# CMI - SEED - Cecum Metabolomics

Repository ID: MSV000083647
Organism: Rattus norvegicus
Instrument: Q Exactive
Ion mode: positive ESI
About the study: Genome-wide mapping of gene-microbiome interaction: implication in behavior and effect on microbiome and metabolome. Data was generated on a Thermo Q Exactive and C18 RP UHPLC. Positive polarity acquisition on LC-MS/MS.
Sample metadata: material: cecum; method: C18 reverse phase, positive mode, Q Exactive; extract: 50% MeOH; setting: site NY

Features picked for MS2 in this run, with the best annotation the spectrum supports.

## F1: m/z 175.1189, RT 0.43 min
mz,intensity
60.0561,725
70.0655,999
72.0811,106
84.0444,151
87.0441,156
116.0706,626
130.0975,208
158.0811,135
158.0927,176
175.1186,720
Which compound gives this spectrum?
[M+H]+ of C6H14N4O2. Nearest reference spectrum Arginine, N=C(N)NCCCC(N)C(=O)O; the fit is partial, so an isomer is as likely. Belongs to Organic acids and derivatives > Carboxylic acids and derivatives.
Assigned peaks: 175.1186 = C6H15N4O2+ precursor | 158.0927 = C6H12N3O2+ loss of NH3 | 130.0975 = C5H12N3O+ loss of CH3NO | 116.0706 = C5H10NO2+ loss of CH5N3 | 72.0811 = C4H10N+ loss of C2H5N3O2 | 70.0655 = C4H8N+ loss of C2H7N3O2

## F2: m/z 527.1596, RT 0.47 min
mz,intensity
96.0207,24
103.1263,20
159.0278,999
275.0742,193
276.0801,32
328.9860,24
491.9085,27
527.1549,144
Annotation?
The ion is C20H24N8NaO8+.
Ranked candidates for C10H12N4O4 [2M+Na]+: Deoxyinosine, O=c1[nH]cnc2c1ncn2C1CC(O)C(CO)O1 (0.30) | O=c1[nH]cnc2c1ncn2C1OC(CO)CC1O (0.03) | something else (0.67)

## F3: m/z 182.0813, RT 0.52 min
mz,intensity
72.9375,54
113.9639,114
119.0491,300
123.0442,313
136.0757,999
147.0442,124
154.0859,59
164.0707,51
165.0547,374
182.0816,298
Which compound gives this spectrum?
Putatively Tyrosine (C9H11NO3, [M+H]+): OC(=O)C(N)Cc1ccc(O)cc1. (Carboxylic acids and derivatives).
Assigned peaks: 182.0816 = C9H12NO3+ precursor | 165.0547 = C9H9O3+ loss of NH3 | 147.0442 = C9H7O2+ loss of H2O + NH3 | 136.0757 = C8H10NO+ loss of CH2O2 | 123.0442 = C7H7O2+ loss of C2H5NO | 119.0491 = C8H7O+ loss of CH5NO2

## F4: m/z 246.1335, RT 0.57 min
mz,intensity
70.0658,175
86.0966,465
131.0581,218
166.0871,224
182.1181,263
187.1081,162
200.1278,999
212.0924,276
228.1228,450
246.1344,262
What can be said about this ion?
The ion is C11H20NO5+. Likely class: Carboxylic acids and derivatives.
Assigned peaks: 246.1344 = C11H20NO5+ precursor | 228.1228 = C11H18NO4+ loss of H2O | 212.0924 = C10H14NO4+ loss of CH6O | 200.1278 = C10H18NO3+ loss of CH2O2 | 182.1181 = C10H16NO2+ loss of CH2O2 + H2O | 166.0871 = C9H12NO2+ loss of C2H8O3 | 86.0966 = C5H12N+ loss of C6H8O5 | 70.0658 = C4H8N+ loss of C7H12O5

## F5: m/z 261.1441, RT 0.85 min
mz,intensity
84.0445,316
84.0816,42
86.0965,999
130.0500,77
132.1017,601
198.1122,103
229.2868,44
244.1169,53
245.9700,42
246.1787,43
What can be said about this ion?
Neutral formula C11H20N2O5 ([M+H]+); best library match gamma-Glutamylleucine, SMILES CC(C)CC(NC(=O)CCC(N)C(=O)O)C(=O)O. Regioisomers cannot be ruled out by MS2. (Organic acids and derivatives / Carboxylic acids and derivatives).
Assigned peaks: 244.1169 = C11H18NO5+ loss of NH3 | 198.1122 = C10H16NO3+ loss of CH5NO2 | 132.1017 = C6H14NO2+ loss of C5H7NO3 | 130.0500 = C5H8NO3+ loss of C6H13NO2 | 86.0965 = C5H12N+ loss of C6H9NO5 | 84.0445 = C4H6NO+ loss of C7H15NO4

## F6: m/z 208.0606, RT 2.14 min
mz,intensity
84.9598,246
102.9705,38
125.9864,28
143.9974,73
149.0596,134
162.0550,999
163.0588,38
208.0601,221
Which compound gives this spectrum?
C10H10NO4+; most likely C10H9NO4 as [M+H]+. No structure assigned.
Assigned peaks: 208.0601 = C10H10NO4+ precursor | 162.0550 = C9H8NO2+ loss of CH2O2 | 149.0596 = C9H9O2+ loss of CHNO2

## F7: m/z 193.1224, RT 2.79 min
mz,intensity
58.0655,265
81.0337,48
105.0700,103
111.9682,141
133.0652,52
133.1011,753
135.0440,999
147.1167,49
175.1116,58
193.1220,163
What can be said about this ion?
The ion is C12H17O2+.
Ranked candidates for C12H16O2 [M+H]+: CC(=O)OC1CC2CC1C1CC=CC21 (0.21) | C=C(C)C1C=CC2(C)OC(=O)CC2C1 (0.06) | something else (0.73)
Assigned peaks: 193.1220 = C12H17O2+ precursor | 175.1116 = C12H15O+ loss of H2O | 147.1167 = C11H15+ loss of CH2O2 | 135.0440 = C8H7O2+ loss of C4H10 | 133.1011 = C10H13+ loss of C2H4O2 | 133.0652 = C9H9O+ loss of C3H8O | 105.0700 = C8H9+ loss of C4H8O2 | 81.0337 = C5H5O+ loss of C7H12O

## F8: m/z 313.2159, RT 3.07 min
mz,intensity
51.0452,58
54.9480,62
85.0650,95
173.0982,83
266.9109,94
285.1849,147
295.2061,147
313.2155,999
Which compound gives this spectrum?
C21H29O2+; most likely C21H28O2 as [M+H]+. No structure assigned. Likely class: Steroids and steroid derivatives.
Ranked candidates: dydrogesterone, CC(=O)C1CCC2C3C=CC4=CC(=O)CCC4(C)C3CCC12C as [M+H]+ (0.48) | 6beta-hydroxyprogesterone, CC(=O)C1CCC2C3CC(O)C4=CC(=O)CCC4(C)C3CCC12C as [M+H-H2O]+ (0.10) | COc1ccc2c(c1)CCC1C2CCC2(C)C(C(C)=O)CCC12 as [M+H]+ (0.05) | CC(=O)C1CCC2C3CCc4cc(C)cc(O)c4C3CCC12C as [M+H]+ (0.03) | CC(=O)c1ccc2c(c1C)CC1C2CCC2CC(O)CCC21C as [M+H]+ (0.03) | something else (0.31)
Assigned peaks: 313.2155 = C21H29O2+ precursor | 295.2061 = C21H27O+ loss of H2O | 285.1849 = C19H25O2+ loss of C2H4 | 85.0650 = C5H9O+
